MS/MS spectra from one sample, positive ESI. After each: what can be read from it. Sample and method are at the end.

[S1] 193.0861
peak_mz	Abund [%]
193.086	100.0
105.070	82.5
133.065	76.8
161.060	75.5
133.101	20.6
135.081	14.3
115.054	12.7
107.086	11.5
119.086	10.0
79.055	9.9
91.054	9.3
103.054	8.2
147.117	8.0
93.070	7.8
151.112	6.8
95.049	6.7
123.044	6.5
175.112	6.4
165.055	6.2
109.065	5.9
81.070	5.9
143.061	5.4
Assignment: The ion is C11H13O3+. Estimated probability 1.00. RT 520 s.

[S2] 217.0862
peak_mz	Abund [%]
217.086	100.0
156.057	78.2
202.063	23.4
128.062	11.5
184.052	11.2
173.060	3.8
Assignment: The ion is C13H13O3+. Estimated probability 1.00. RT 520 s.

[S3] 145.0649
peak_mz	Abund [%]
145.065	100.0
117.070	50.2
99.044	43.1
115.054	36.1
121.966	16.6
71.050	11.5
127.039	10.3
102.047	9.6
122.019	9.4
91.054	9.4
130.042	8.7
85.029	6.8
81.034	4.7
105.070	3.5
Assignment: The ion is C10H9O+. Estimated probability 1.00. RT 521 s.

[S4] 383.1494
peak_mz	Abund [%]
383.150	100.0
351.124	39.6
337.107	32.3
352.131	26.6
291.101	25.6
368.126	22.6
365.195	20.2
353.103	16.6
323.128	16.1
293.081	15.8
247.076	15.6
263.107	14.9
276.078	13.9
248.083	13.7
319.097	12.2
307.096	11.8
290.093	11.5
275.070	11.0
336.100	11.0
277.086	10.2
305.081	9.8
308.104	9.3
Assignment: The ion is C22H23O6+. Estimated probability 1.00. RT 521 s.

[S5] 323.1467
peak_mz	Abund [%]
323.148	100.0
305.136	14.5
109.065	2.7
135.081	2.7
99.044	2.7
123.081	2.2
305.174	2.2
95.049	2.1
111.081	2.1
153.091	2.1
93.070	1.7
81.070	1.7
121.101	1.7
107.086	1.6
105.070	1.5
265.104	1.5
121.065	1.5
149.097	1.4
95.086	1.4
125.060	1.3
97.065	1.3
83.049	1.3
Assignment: C15H24NaO6+; most likely C15H24O6 as [M+Na]+. No structure assigned. Estimated probability 0.96. RT 523 s.

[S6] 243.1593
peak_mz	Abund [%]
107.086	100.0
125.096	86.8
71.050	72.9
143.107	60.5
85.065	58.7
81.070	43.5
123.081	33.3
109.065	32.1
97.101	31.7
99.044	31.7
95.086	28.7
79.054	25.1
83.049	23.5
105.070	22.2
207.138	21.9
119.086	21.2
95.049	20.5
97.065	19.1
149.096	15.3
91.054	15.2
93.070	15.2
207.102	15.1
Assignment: C13H23O4+; most likely C13H22O4 as [M+H]+. No structure assigned. Estimated probability 0.76. RT 525 s.

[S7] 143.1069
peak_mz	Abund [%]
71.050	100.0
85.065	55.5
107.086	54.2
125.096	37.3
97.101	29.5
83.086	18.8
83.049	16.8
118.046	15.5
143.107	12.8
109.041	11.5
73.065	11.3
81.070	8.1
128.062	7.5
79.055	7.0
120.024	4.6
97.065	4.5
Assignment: The ion is C8H15O2+. Estimated probability 1.00. Co-elutes with S6, which gives this ion as a fragment: possibly formed in the source. RT 525 s.

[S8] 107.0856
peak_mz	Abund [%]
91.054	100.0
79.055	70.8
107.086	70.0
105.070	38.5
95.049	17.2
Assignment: The ion is C8H11+. Estimated probability 1.00. Co-elutes with S6, which gives this ion as a fragment: possibly formed in the source. RT 526 s.

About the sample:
Organism or sample type: Solanum lycopersicum
Acquired on: Q Exactive
Preparation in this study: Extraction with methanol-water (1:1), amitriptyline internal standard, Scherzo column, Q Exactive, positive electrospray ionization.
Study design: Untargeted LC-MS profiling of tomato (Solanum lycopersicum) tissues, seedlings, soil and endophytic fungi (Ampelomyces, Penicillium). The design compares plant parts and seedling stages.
Material: Mesocarp
Extract: methanol-water (1:1)
Method: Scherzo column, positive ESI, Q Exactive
Dataset: Tomato Endophyte Positive Mode
